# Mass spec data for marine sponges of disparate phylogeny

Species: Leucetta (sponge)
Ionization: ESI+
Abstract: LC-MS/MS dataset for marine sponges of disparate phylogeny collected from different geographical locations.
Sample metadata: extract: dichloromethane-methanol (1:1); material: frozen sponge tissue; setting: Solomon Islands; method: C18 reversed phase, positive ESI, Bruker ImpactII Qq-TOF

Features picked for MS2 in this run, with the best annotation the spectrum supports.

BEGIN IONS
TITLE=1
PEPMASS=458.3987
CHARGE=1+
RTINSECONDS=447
79.0543 4 C6H7+
81.0700 3 C6H9+
91.0542 6 C7H7+
93.0700 6 C7H9+
95.0853 5 C7H11+
105.0699 5 C8H9+
107.0852 3 C8H11+
119.0849 4 C9H11+
131.0853 4
145.1007 4
440.3886 13 C30H50NO+ (loss of H2O)
441.3914 4
456.3829 10
458.3987 100 precursor
END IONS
The ion is C30H52NO2+.
Candidates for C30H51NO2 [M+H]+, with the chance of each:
  3'-O-Aminopropyl-25-hydroxyvitamin D3, C=C1CCC(OCCCN)CC1=CC=C1CCCC2(C)C1CCC2C(C)CCCC(C)(C)O (0.18)
  CC#CCC(C)C(O)C=CC1C(O)CC2CC(=CCCCCN(CCCC)CCCC)CC21 (0.03)
  other (0.79)

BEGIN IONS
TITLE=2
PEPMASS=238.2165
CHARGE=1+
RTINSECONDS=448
70.0652 9 C4H8N+
77.0386 11 C6H5+
79.0542 22 C6H7+
81.0698 18 C6H9+
91.0542 32 C7H7+
93.0698 16 C7H9+
95.0854 15 C7H11+
105.0698 19 C8H9+
117.0697 10 C9H9+
119.0853 9 C9H11+
131.0852 9
219.1976 10
220.2053 100 C15H26N+ (loss of H2O)
229.2105 16
END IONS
The ion is C15H28NO+.

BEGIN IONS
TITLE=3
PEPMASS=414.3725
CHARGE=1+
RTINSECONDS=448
79.0541 5 C6H7+
81.0702 6 C6H9+
91.0542 11 C7H7+
93.0697 6 C7H9+
95.0854 6 C7H11+
105.0697 6 C8H9+
107.0857 4 C8H11+
117.0694 5 C9H9+
131.0861 4
238.2166 10 C15H28NO+
396.3623 21 C28H46N+ (loss of H2O)
397.3646 5
412.3575 9
414.3729 100 precursor
END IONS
Ion C28H48NO+, likely [M+H]+ of C28H47NO; structure open.

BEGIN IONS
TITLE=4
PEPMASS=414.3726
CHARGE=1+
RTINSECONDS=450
79.0537 9 C6H7+
81.0699 6 C6H9+
91.0543 11 C7H7+
93.0702 7 C7H9+
95.0853 9 C7H11+
105.0693 8 C8H9+
117.0696 5 C9H9+
119.0855 4 C9H11+
131.0853 4
238.2166 10 C15H28NO+
396.3620 19 C28H46N+ (loss of H2O)
397.3652 6
412.3565 10
414.3727 100 precursor
END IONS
Ion C28H48NO+, likely [M+H]+ of C28H47NO; structure open.

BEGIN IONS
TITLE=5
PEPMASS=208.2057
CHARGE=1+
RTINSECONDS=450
79.0543 8 C6H7+
91.0544 7 C7H7+
106.0657 7
208.2058 100 precursor
END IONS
The ion is C14H26N+.

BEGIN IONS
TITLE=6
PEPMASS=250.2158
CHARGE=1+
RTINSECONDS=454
79.0540 29 C6H7+
81.0700 23 C6H9+
91.0542 54 C7H7+
93.0701 27 C7H9+
95.0854 23 C7H11+
105.0703 27 C8H9+
107.0854 17 C8H11+
117.0697 25 C9H9+
119.0847 18 C9H11+
131.0855 15
219.1977 19
232.2059 42 C16H26N+ (loss of H2O)
233.1771 14
233.2135 100
END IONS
Ion C16H28NO+, likely [M+H]+ of C16H27NO; structure open.

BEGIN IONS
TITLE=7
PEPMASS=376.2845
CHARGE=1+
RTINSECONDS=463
79.0544 6 C6H7+
81.0698 6 C6H9+
91.0542 11 C7H7+
93.0699 7 C7H9+
95.0849 4 C7H11+
105.0697 9 C8H9+
117.0704 5 C9H9+
119.0852 5 C9H11+
131.0848 9
145.1010 4
340.2638 5 C23H34NO+ (loss of 2 H2O)
358.2740 36 C23H36NO2+ (loss of H2O)
359.2762 10
376.2840 100 precursor
END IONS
Ion C23H38NO3+, likely [M+H]+ of C23H37NO3; structure open.
Candidates, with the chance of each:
  CN(C)C(=O)CCCCC1=CC2CC(O)C(C=CC(O)C3CCCC3)C2C1 as [M+H]+ (0.05)
  CCCCCC(O)C=CC1C(O)CC2C=C(C=CCCC(=O)N(C)C)CC21 as [M+H]+ (0.04)
  CCCCCC(O)C=CC1C(O)CC2C=C(CCCCC(=O)NCCO)CC21 as [M+H-H2O]+ (0.04)
  other (0.87)

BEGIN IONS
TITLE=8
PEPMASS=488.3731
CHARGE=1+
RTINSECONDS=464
91.0546 8 C7H7+
93.0699 6 C7H9+
105.0696 9 C8H9+
107.0858 4
117.0699 7 C9H9+
119.0853 5 C9H11+
131.0857 7
143.0852 4 C11H11+
145.1010 5
452.3520 8 C30H46NO2+ (loss of 2 H2O)
470.3628 100 C30H48NO3+ (loss of H2O)
471.3667 30
472.3745 11
488.3741 12 precursor
END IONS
The ion is C30H50NO4+.

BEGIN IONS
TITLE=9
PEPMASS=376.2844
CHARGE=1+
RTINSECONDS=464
79.0541 8 C6H7+
81.0699 8 C6H9+
91.0545 13 C7H7+
93.0700 8 C7H9+
95.0856 7 C7H11+
105.0698 11 C8H9+
117.0699 8 C9H9+
119.0853 5 C9H11+
131.0850 12
145.1008 5
340.2629 6 C23H34NO+ (loss of 2 H2O)
358.2746 33 C23H36NO2+ (loss of H2O)
359.2773 9
376.2845 100 precursor
END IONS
The ion is C23H38NO3+.

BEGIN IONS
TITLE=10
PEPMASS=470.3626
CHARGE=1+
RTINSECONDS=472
79.0545 6 C6H7+
91.0545 14 C7H7+
93.0698 8 C7H9+
105.0696 12 C8H9+
107.0855 5 C8H11+
117.0700 7 C9H9+
129.0692 5 C10H9+
131.0853 11
145.1011 5
157.1012 5 C12H13+
452.3522 9 C30H46NO2+ (loss of H2O)
470.3625 100 precursor
END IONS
The ion is C30H48NO3+.
Candidates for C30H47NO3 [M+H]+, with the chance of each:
  CCCCCCC=CCCCC1C=CC(Cc2ccccc2)C(C(C(=O)O)C(C)O)C1CCN (0.09)
  CC(C)C1CCC2(C)C3CCC45CCCC4C2(CCC2C4(C)CCC(O)C2(C)C(=O)O4)C1N5C3 (0.06)
  CC(O)C(C(=O)O)C1C(Cc2ccccc2)CCC(CCCC=CCC2CCCC2)C1CCN (in silico) (0.04)
  other (0.81)

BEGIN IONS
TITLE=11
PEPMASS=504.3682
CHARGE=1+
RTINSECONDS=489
81.0698 10 C6H9+
91.0541 21 C7H7+
93.0698 12 C7H9+
105.0695 15 C8H9+
117.0698 11 C9H9+
119.0854 10 C9H11+
131.0852 15
370.3103 25 C25H40NO+
382.3102 32 C26H40NO+
388.3208 13 C25H42NO2+
400.3203 100 C26H42NO2+
401.3238 28
486.3582 11 C30H48NO4+ (loss of H2O)
504.3680 16 precursor
END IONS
The ion is C30H50NO5+.

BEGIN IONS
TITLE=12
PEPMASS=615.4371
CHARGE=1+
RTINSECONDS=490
93.0701 6 C7H9+
107.0852 7 C8H11+
119.0850 8 C9H11+
142.0496 12 C6H8NO3+
145.1005 7
438.3728 8 C30H48NO+
497.4102 6 C32H53N2O2+
515.4203 7 C32H55N2O3+
561.4050 11 C36H53N2O3+ (loss of 3 H2O)
579.4147 18 C36H55N2O4+ (loss of 2 H2O)
580.4180 9
597.4261 66 C36H57N2O5+ (loss of H2O)
598.4300 21
615.4360 100 precursor
END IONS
Tentative composition C36H59N2O6+.

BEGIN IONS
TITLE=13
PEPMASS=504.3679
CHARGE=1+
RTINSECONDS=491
79.0541 16 C6H7+
81.0699 14 C6H9+
91.0542 27 C7H7+
93.0700 17 C7H9+
105.0700 17 C8H9+
117.0698 14 C9H9+
131.0852 16
370.3109 22 C25H40NO+
382.3105 29 C26H40NO+
388.3214 13 C25H42NO2+
400.3212 100 C26H42NO2+
401.3244 28
486.3585 12 C30H48NO4+ (loss of H2O)
504.3687 14 precursor
END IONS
The ion is C30H50NO5+.

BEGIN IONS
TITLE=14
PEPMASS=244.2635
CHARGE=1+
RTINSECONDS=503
79.0537 5
81.0696 5 C6H9+
91.0546 7
92.0492 6
95.0857 6 C7H11+
106.0654 7
130.0652 5
132.0806 8
218.1908 6
224.2374 7
226.2526 100 C15H32N+ (loss of H2O)
227.2563 18
230.1904 9
244.2639 25 precursor
END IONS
Ion C15H34NO+, likely [M+H]+ of C15H33NO; structure open.

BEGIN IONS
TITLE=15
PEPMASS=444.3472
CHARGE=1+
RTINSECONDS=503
79.0541 11 C6H7+
81.0694 13 C6H9+
91.0543 22 C7H7+
93.0698 13 C7H9+
95.0855 11 C7H11+
105.0698 15 C8H9+
117.0697 12 C9H9+
119.0852 11 C9H11+
131.0854 12
408.3260 10 C28H42NO+ (loss of 2 H2O)
426.3369 100 C28H44NO2+ (loss of H2O)
427.3405 30
428.3473 9
444.3466 20 precursor
END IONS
The ion is C28H46NO3+.

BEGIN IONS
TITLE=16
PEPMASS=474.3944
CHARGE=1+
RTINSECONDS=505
79.0546 6 C6H7+
81.0703 6 C6H9+
91.0546 12 C7H7+
93.0698 10 C7H9+
95.0857 6 C7H11+
105.0700 9 C8H9+
107.0846 6 C8H11+
119.0855 7 C9H11+
131.0855 8
145.1012 6
453.8752 9
454.3771 6
456.3829 8 C30H50NO2+ (loss of H2O)
474.3939 100 precursor
END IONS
Ion C30H52NO3+, likely [M+H]+ of C30H51NO3; structure open.

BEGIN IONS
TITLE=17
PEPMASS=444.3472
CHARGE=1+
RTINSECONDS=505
79.0544 13 C6H7+
81.0697 10 C6H9+
91.0546 22 C7H7+
93.0703 17 C7H9+
95.0854 15 C7H11+
105.0700 16 C8H9+
117.0698 14 C9H9+
119.0855 15 C9H11+
131.0854 15
426.3373 100 C28H44NO2+ (loss of H2O)
427.3398 33
428.3501 12
442.3319 21
444.3472 18 precursor
END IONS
The ion is C28H46NO3+.

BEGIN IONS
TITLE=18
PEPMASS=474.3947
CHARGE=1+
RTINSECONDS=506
79.0541 8 C6H7+
81.0702 5 C6H9+
91.0541 10 C7H7+
93.0701 9 C7H9+
95.0856 6 C7H11+
105.0697 11 C8H9+
107.0854 6 C8H11+
117.0697 6 C9H9+
119.0859 9 C9H11+
131.0853 7
133.1013 5
453.8763 8
456.3824 7 C30H50NO2+ (loss of H2O)
474.3945 100 precursor
END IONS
Ion C30H52NO3+, likely [M+H]+ of C30H51NO3; structure open.

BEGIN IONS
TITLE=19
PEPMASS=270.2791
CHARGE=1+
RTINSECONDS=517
81.0699 7 C6H9+
91.0539 5
95.0856 9 C7H11+
106.0649 4
252.2684 100 C17H34N+ (loss of H2O)
253.2724 16
270.2789 51 precursor
END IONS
Ion C17H36NO+, likely [M+H]+ of C17H35NO; structure open.

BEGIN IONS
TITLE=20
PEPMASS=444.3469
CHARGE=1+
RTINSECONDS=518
79.0543 7 C6H7+
81.0699 7 C6H9+
91.0546 15 C7H7+
93.0700 10 C7H9+
95.0857 6 C7H11+
105.0700 10 C8H9+
107.0854 7 C8H11+
117.0697 6 C9H9+
119.0854 20 C9H11+
131.0857 5
237.2082 22
303.9258 5
426.3369 13 C28H44NO2+ (loss of H2O)
444.3472 100 precursor
END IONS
The ion is C28H46NO3+.
